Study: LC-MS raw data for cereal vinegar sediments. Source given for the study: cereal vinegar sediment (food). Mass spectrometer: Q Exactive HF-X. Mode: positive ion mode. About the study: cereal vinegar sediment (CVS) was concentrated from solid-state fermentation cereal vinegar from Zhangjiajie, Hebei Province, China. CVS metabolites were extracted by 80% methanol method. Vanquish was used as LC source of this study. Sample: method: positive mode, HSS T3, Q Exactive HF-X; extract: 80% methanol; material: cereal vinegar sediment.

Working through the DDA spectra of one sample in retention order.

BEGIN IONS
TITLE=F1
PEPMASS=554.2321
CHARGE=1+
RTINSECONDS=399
554.2382 39 C25H36N3O11+ precursor
470.1944 94 C24H28N3O7+ (CH8O4 lost)
343.1673 32 C19H23N2O4+
295.1454 57 C18H19N2O2+
264.1234 50 C14H18NO4+
245.1133 63 C10H17N2O5+
110.0720 42 C5H8N3+
86.0973 31 C5H12N+
72.0816 28 C4H10N+
70.0660 100 C4H8N+
END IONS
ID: C25H36N3O11+; most likely C25H35N3O11 as [M+H]+. No structure assigned. Likely class: Carboxylic acids and derivatives. Confidence 0.97.

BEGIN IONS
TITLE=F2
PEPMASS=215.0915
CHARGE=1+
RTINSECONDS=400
215.0923 100 C10H15O5+ precursor
197.0813 28 C10H13O4+ (H2O lost)
179.0708 10 C10H11O3+ (2 H2O lost)
167.0708 26 C9H11O3+ (CH4O2 lost)
153.0551 14 C8H9O3+ (C2H6O2 lost)
151.0758 4 C9H11O2+ (CH2O2 + H2O lost)
125.0602 7 C7H9O2+ (C3H6O3 lost)
86.0971 2
81.0343 4 C5H5O+
70.0659 2
END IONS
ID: C10H15O5+; most likely C10H14O5 as [M+H]+. No structure assigned. Confidence 0.98.

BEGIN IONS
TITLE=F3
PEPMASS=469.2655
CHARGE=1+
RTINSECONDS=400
229.1554 10 C11H21N2O3+
213.1241 100 C10H17N2O3+
197.1289 9 C10H17N2O2+
156.0775 12 C6H10N3O2+
130.0867 23 C6H12NO2+
116.0712 20 C5H10NO2+
110.0720 15 C5H8N3+
86.0972 14 C5H12N+
72.0817 17 C4H10N+
70.0659 54 C4H8N+
END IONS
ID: C22H37N4O7+; most likely C22H36N4O7 as [M+H]+. No structure assigned. Likely class: Polypeptides. Confidence 0.98.

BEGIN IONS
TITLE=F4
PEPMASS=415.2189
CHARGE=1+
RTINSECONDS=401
284.1254 24 C12H18N3O5+
273.1454 15 C12H21N2O5+
254.1394 17 C13H20NO4+
243.1350 16 C11H19N2O4+
187.0721 14 C7H11N2O4+
155.0820 40 C7H11N2O2+
144.1025 63 C7H14NO2+
116.0712 27 C5H10NO2+
86.0973 22 C5H12N+
70.0660 100 C4H8N+
END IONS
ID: C18H31N4O7+; most likely C18H30N4O7 as [M+H]+. No structure assigned. Confidence 1.00.

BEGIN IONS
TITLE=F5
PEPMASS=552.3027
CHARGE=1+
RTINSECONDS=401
342.1668 100 C15H24N3O6+
245.1140 61 C10H17N2O5+
211.1445 17 C11H19N2O2+
195.1130 6 C10H15N2O2+
183.1501 12 C10H19N2O+
116.0712 6 C5H10NO2+
110.0720 11 C5H8N3+
86.0973 10 C5H12N+
72.0817 7 C4H10N+
70.0660 41 C4H8N+
END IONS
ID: C26H42N5O8+; most likely C26H41N5O8 as [M+H]+. No structure assigned. Likely class: Polypeptides. Confidence 1.00.

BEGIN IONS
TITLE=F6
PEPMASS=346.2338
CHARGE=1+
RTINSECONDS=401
281.1505 13
259.1451 14
201.1240 79 C9H17N2O3+
199.1812 48 C11H23N2O+
144.1024 12 C7H14NO2+
130.0868 51 C6H12NO2+
102.0557 59 C4H8NO2+
86.0973 100 C5H12N+
72.0816 67 C4H10N+
70.0660 19 C4H8N+
END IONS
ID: C16H32N3O5+; most likely C16H31N3O5 as [M+H]+. No structure assigned. Confidence 0.99.

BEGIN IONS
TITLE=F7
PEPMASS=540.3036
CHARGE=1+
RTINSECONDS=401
414.2354 5 C18H32N5O6+
296.1976 6 C15H26N3O3+
245.1141 100 C10H17N2O5+
213.1238 7 C10H17N2O3+
197.1291 50 C10H17N2O2+
169.1343 16 C9H17N2O+
110.0720 9 C5H8N3+
86.0972 9 C5H12N+
72.0817 26 C4H10N+
70.0660 48 C4H8N+
END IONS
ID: C25H42N5O8+; most likely C25H41N5O8 as [M+H]+. No structure assigned. Confidence 0.97.
Chance of each structure for C25H41N5O8 [M+H]+: CC(C)C(N)C(=O)N1CCCC1C(=O)NC(C(=O)N1CCCC1C(=O)NC(CCC(=O)O)C(=O)O)C(C)C (in silico), p=0.17 | none of these, p=0.83

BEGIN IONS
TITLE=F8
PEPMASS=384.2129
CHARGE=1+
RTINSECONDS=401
366.1565 34
259.1451 36 C15H19N2O2+
213.1242 100 C10H17N2O3+
144.1025 61 C7H14NO2+
140.0712 29 C7H10NO2+
116.0713 28 C5H10NO2+
112.0763 16 C6H10NO+
86.0973 22 C5H12N+
72.0817 14 C4H10N+
70.0660 67 C4H8N+
END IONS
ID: C18H30N3O6+; most likely C18H29N3O6 as [M+H]+. No structure assigned. Confidence 0.98.
Chance of each structure for C18H29N3O6 [M+H]+: CC(O)C(=O)NC(C(=O)N1CCCC1C(=O)N1CCCC1C(=O)O)C(C)C (in silico), p=0.10 | none of these, p=0.90

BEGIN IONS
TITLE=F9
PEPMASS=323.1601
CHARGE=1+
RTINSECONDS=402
323.1633 100 C16H23N2O5+ precursor
305.1519 4 C16H21N2O4+ (H2O lost)
305.1158 9
278.1152 3 C15H18O5+•
277.1214 6
231.0854 4
187.0954 4
124.0398 5 C6H6NO2+
116.0711 4 C5H10NO2+
70.0660 11 C4H8N+
END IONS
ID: The ion is C16H23N2O5+. Another ion of the same compound would help confirm this. Confidence 0.97.

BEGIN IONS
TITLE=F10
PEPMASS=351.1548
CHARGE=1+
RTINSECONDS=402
351.1583 100 C17H23N2O6+ precursor
333.1471 29 C17H21N2O5+ (H2O lost)
194.0817 17 C10H12NO3+
192.0661 71 C10H10NO3+
158.0817 17 C7H12NO3+
149.0604 16 C9H9O2+
147.0922 14 C9H11N2+
134.0970 14 C9H12N+
120.0813 19 C8H10N+
70.0660 27 C4H8N+
END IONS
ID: Ion formula probably C17H23N2O6+. Confidence 0.88.

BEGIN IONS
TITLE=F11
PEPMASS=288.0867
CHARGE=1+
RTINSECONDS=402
288.0875 18 C15H14NO5+ precursor
260.0927 3
242.0816 6 C14H12NO3+ (CH2O2 lost)
144.1024 10
130.0868 33
86.0972 2
84.0815 3
81.0343 100 C5H5O+
70.0660 3
53.0395 2
END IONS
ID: Ion formula probably C15H14NO5+. Confidence 0.84.

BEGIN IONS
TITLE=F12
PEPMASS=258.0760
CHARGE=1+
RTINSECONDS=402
258.0777 55 C14H12NO4+ precursor
212.1280 7
212.0933 7
212.0718 15 C13H10NO2+ (CH2O2 lost)
143.0583 8
126.0556 51 C6H8NO2+
120.0814 15
108.0451 100 C6H6NO+
73.0292 25 C3H5O2+
57.0344 10 C3H5O+
END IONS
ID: Ion formula probably C14H12NO4+. Confidence 0.90.

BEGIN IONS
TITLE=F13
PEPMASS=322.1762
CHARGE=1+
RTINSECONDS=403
244.0974 53 C14H14NO3+ (C2H10N2O lost)
230.0820 62 C13H12NO3+ (C3H12N2O lost)
226.0869 58 C14H12NO2+ (C2H12N2O2 lost)
216.0663 67
186.0920 52 C12H12NO+
179.0708 95 C10H11O3+
149.0602 92 C9H9O2+
120.0813 100 C8H10N+
111.0447 83 C6H7O2+
72.0816 53 C4H10N+
END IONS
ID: C16H24N3O4+; most likely C16H23N3O4 as [M+H]+. No structure assigned. Confidence 0.97.

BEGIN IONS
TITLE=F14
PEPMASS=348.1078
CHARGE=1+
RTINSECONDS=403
348.1079 100 C17H18NO7+ precursor
330.1368 17
288.0876 70 C15H14NO5+ (C2H4O2 lost)
261.0620 25
260.0911 19
242.0819 43 C14H12NO3+
178.0867 19 C10H12NO2+
86.0972 42 C5H12N+
81.0342 19 C5H5O+
70.0660 37 C4H8N+
END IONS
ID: Ion formula probably C17H18NO7+. Confidence 0.73.

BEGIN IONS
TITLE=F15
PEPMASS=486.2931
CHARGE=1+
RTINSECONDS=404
274.1405 20 C11H20N3O5+
240.0988 28 C10H14N3O4+
213.1606 24 C11H21N2O2+
187.1082 27 C8H15N2O3+
185.1654 36 C10H21N2O+
173.0927 39 C7H13N2O3+
116.0712 82 C5H10NO2+
86.0972 100 C5H12N+
72.0816 33 C4H10N+
70.0660 57 C4H8N+
END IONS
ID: C22H40N5O7+; most likely C22H39N5O7 as [M+H]+. No structure assigned. Confidence 0.99.

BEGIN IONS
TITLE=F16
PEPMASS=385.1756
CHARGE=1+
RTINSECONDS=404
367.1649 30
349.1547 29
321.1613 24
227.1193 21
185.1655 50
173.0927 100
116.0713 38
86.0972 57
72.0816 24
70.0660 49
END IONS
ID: Unknown.

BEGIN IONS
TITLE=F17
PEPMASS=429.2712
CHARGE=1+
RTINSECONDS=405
345.1401 16
233.1500 16 C10H21N2O4+
197.1289 100 C10H17N2O2+
183.1497 19 C10H19N2O+
169.1341 87 C9H17N2O+
116.0712 16 C5H10NO2+
110.0721 13 C5H8N3+
86.0972 79 C5H12N+
72.0815 15 C4H10N+
70.0659 97 C4H8N+
END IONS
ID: The ion is C20H37N4O6+. Confidence 0.99.

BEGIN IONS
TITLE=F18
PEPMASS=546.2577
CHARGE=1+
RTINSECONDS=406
376.1526 5 C10H26N5O8S+
245.1139 100 C10H17N2O5+
171.1135 17 C8H15N2O2+
143.1182 5 C7H15N2O+
110.0717 7 C5H8N3+
104.0535 24 C4H10NS+
86.0972 10 C5H12N+
72.0816 8 C4H10N+
70.0659 51 C4H8N+
56.0504 6 C3H6N+
END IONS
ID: C23H40N5O8S+; most likely C23H39N5O8S as [M+H]+. No structure assigned. Confidence 0.99.

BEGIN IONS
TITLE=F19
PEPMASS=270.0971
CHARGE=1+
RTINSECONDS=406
252.0877 63 C12H14NO5+ (H2O lost)
228.1716 56
211.1448 69
208.1337 56
181.0976 49
156.0295 57 C6H6NO4+
151.0872 47
108.0451 100 C6H6NO+
86.0973 44 C5H12N+
70.0660 68 C4H8N+
END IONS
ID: The ion is C12H16NO6+. Confidence 0.92.

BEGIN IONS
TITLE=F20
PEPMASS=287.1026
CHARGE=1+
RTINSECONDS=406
287.1043 43 C15H15N2O4+ precursor
241.1193 3
195.1133 10
144.1024 9
142.0504 3
130.0867 12
128.0711 3
116.0712 2
81.0342 100 C5H5O+
70.0659 5 C4H8N+
END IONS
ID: Ion formula probably C15H15N2O4+. Confidence 0.80.

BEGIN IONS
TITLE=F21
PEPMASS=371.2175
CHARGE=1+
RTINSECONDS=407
353.2107 30
323.1977 100 C17H27N2O4+ (CH4O2 lost)
212.1289 70 C11H18NO3+
196.1338 95 C11H18NO2+
194.1183 27 C11H16NO2+
164.1076 90 C10H14NO+
147.0770 34 C5H11N2O3+
130.0504 33 C5H8NO3+
86.0972 41 C5H12N+
70.0660 35 C4H8N+
END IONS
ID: The ion is C18H31N2O6+. Confidence 0.99.

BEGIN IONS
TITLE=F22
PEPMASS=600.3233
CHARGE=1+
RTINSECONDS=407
245.1139 100 C10H17N2O5+
227.1761 22 C12H23N2O2+
209.0927 19 C10H13N2O3+
199.1810 37 C11H23N2O+
181.0977 10 C9H13N2O2+
148.0610 20 C5H10NO4+
110.0718 7 C5H8N3+
102.0556 11 C4H8NO2+
86.0972 32 C5H12N+
70.0659 53 C4H8N+
END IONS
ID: C27H46N5O10+; most likely C27H45N5O10 as [M+H]+. No structure assigned. Likely class: Polypeptides. Confidence 1.00.

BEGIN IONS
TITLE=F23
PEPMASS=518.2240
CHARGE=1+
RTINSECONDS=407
279.1349 83 C14H19N2O4+
240.0988 7 C10H14N3O4+
129.0661 8 C5H9N2O2+
116.0713 8 C5H10NO2+
110.0718 9 C5H8N3+
86.0973 17 C5H12N+
84.0815 6 C5H10N+
84.0452 13 C4H6NO+
72.0816 12 C4H10N+
70.0660 100 C4H8N+
END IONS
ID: C24H32N5O8+; most likely C24H31N5O8 as [M+H]+. No structure assigned. Confidence 0.99.

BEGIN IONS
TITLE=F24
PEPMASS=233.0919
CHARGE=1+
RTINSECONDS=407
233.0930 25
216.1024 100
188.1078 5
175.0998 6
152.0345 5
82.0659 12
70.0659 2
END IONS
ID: No confident match or formula.

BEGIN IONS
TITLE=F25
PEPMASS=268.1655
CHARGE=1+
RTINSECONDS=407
268.1666 100 C13H22N3O3+ precursor
250.1086 5
222.1608 17 C12H20N3O+ (CH2O2 lost)
156.0772 4 C6H10N3O2+
137.0601 6 C8H9O2+
110.0719 6 C5H8N3+
97.0484 5
96.0451 9 C5H6NO+
86.0973 5 C5H12N+
70.0659 4 C4H8N+
END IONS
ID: C13H22N3O3+; most likely C13H21N3O3 as [M+H]+. No structure assigned. Confidence 0.83.
Chance of each structure for C13H21N3O3 [M+H]+: His-C7:0, CCCCCCC(=O)NC(Cc1ncc[nH]1)C(=O)O, p=0.25 | 2-(heptanoylamino)-3-(1H-imidazol-5-yl)propanoic acid, CCCCCCC(=O)NC(Cc1cnc[nH]1)C(=O)O (in silico), p=0.11 | none of these, p=0.64

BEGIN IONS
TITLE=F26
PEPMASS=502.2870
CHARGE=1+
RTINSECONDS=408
298.1773 47 C14H24N3O4+
214.1073 17 C8H14N4O3+•
203.1036 24 C8H15N2O4+
187.1079 31 C8H15N2O3+
185.0923 23 C8H13N2O3+
116.0711 47 C5H10NO2+
110.0717 32 C5H8N3+
86.0972 100 C5H12N+
72.0816 22 C4H10N+
70.0659 74 C4H8N+
END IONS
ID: C22H40N5O8+; most likely C22H39N5O8 as [M+H]+. No structure assigned. Confidence 0.94.

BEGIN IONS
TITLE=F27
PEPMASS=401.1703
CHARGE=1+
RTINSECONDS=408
401.1735 100 C21H25N2O6+ precursor
383.1632 16 C21H23N2O5+ (H2O lost)
341.1509 3 C19H21N2O4+ (C2H4O2 lost)
340.1443 3 C19H20N2O4+•
323.1389 4 C16H21NO6+•
116.0710 3 C5H10NO2+
110.0718 3
86.0972 7 C5H12N+
72.0817 3 C4H10N+
70.0660 10 C4H8N+
END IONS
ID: C21H25N2O6+; most likely C21H24N2O6 as [M+H]+. No structure assigned. Confidence 0.83.

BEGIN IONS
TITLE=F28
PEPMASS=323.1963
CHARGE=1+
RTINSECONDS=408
323.1969 50 C17H27N2O4+ precursor
306.1345 14
305.1509 7
288.1237 8
277.1914 17 C16H25N2O2+ (CH2O2 lost)
210.1129 14 C11H16NO3+
195.1131 6 C10H15N2O2+
177.1030 7 C10H13N2O+
164.1074 100 C10H14NO+
96.0451 19 C5H6NO+
END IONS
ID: The ion is C17H27N2O4+. Likely class: Carboxylic acids and derivatives. Confidence 1.00.

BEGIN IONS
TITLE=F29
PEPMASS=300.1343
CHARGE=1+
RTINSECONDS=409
300.1345 100 C16H18N3O3+ precursor
214.1273 13
211.0875 8 C13H11N2O+ (C3H7NO2 lost)
183.0922 71 C12H11N2+
169.0976 15 C8H13N2O2+
157.1340 21
141.1026 20 C7H13N2O+
116.0711 39 C5H10NO2+
86.0972 14 C5H12N+
70.0659 54 C4H8N+
END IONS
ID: Ion formula probably C16H18N3O3+. Confidence 0.51.

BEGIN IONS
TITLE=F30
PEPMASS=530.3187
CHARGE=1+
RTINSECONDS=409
440.1516 15
417.2377 20
312.1940 15 C15H26N3O4+
211.1447 83 C11H19N2O2+
183.1499 54 C10H19N2O+
116.0711 15 C5H10NO2+
110.0719 32 C5H8N3+
86.0972 77 C5H12N+
72.0817 19 C4H10N+
70.0659 100 C4H8N+
END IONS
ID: C24H44N5O8+; most likely C24H43N5O8 as [M+H]+. No structure assigned. Likely class: Polypeptides. Confidence 0.99.

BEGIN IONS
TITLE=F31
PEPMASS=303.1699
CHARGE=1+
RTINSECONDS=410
303.1714 24 C17H23N2O3+ precursor
286.1075 17
285.0945 14
257.1869 7
193.0976 92 C10H13N2O2+
158.1180 100 C8H16NO2+
112.1126 7 C7H14N+
111.0446 60 C6H7O2+
83.0499 9 C5H7O+
70.0659 10 C4H8N+
END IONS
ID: C17H23N2O3+; most likely C17H22N2O3 as [M+H]+. No structure assigned. Confidence 0.80.

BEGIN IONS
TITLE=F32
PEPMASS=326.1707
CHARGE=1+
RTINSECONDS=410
326.1703 7 C15H24N3O5+ precursor
290.1028 9
238.0717 39 C11H12NO5+ (C4H12N2 lost)
222.0768 21 C11H12NO4+
211.1447 8 C11H19N2O2+
183.1497 32 C10H19N2O+
137.0600 100 C8H9O2+
130.0503 17 C5H8NO3+
116.0711 7 C5H10NO2+
70.0659 22 C4H8N+
END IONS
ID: Ion formula probably C15H24N3O5+. Confidence 0.81.

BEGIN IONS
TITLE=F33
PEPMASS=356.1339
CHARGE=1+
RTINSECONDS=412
338.1245 100 C16H20NO7+ (H2O lost)
290.1033 60 C15H16NO5+ (CH6O3 lost)
212.0923 30 C10H14NO4+
114.0556 21 C5H8NO2+
110.0719 14
97.0293 13 C5H5O2+
96.0452 13 C5H6NO+
86.0972 30 C5H12N+
72.0816 15 C4H10N+
70.0660 65 C4H8N+
END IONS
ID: Ion formula probably C16H22NO8+. Confidence 0.52.

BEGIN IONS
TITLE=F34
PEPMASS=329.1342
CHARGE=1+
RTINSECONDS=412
197.1289 84 C10H17N2O2+
186.1688 39
185.1655 40
166.0505 100 C8H8NO3+
154.0868 38 C8H12NO2+
120.0449 56 C7H6NO+
116.0712 85 C5H10NO2+
86.0972 71 C5H12N+
84.0451 61 C4H6NO+
70.0660 58 C4H8N+
END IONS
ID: C14H21N2O7+ fits the precursor and fragments; [M+H]+ of C14H20N2O7. Structure not assigned.

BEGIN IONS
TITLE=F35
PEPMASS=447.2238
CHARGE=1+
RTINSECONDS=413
239.1032 32 C11H15N2O4+
217.1344 44 C13H17N2O+
209.0928 33 C10H13N2O3+
203.1031 100 C8H15N2O4+
193.0978 56 C10H13N2O2+
182.0819 62 C9H12NO3+
181.0977 29 C9H13N2O2+
136.0762 26 C8H10NO+
86.0972 18 C5H12N+
70.0660 100 C4H8N+
END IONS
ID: C22H31N4O6+; most likely C22H30N4O6 as [M+H]+. No structure assigned. Likely class: Polypeptides. Confidence 0.97.

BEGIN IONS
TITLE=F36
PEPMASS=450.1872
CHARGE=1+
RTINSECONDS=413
378.2037 15 C19H28N3O5+ (C2O3 lost)
366.2030 26 C18H28N3O5+ (C3O3 lost)
253.1185 27 C12H17N2O4+
249.1249 11 C13H17N2O3+
245.1137 100 C10H17N2O5+
221.1298 11 C12H17N2O2+
178.0869 71 C10H12NO2+
110.0719 31 C5H8N3+
86.0972 19 C5H12N+
70.0660 68 C4H8N+
END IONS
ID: C21H28N3O8+; most likely C21H27N3O8 as [M+H]+. No structure assigned. Confidence 0.93.

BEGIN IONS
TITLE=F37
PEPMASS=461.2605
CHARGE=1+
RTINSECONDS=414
245.1137 26 C10H17N2O5+
229.1179 14
201.1240 30 C9H17N2O3+
116.0713 17 C5H10NO2+
110.0718 22 C5H8N3+
86.0972 100 C5H12N+
84.0816 16 C5H10N+
84.0451 14 C4H6NO+
72.0816 36 C4H10N+
70.0659 49 C4H8N+
END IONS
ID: C20H37N4O8+; most likely C20H36N4O8 as [M+H]+. No structure assigned. Confidence 0.94.

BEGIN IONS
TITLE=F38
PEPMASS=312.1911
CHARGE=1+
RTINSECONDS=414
312.1921 8 C15H26N3O4+ precursor
267.1346 43 C13H19N2O4+ (C2H7N lost)
197.1289 8 C10H17N2O2+
196.0609 11 C9H10NO4+
169.1341 23 C9H17N2O+
168.0660 100 C8H10NO3+
165.1026 10 C9H13N2O+
116.0711 7 C5H10NO2+
72.0816 13 C4H10N+
70.0659 16 C4H8N+
END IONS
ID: C15H26N3O4+; most likely C15H25N3O4 as [M+H]+. No structure assigned. Confidence 0.93.
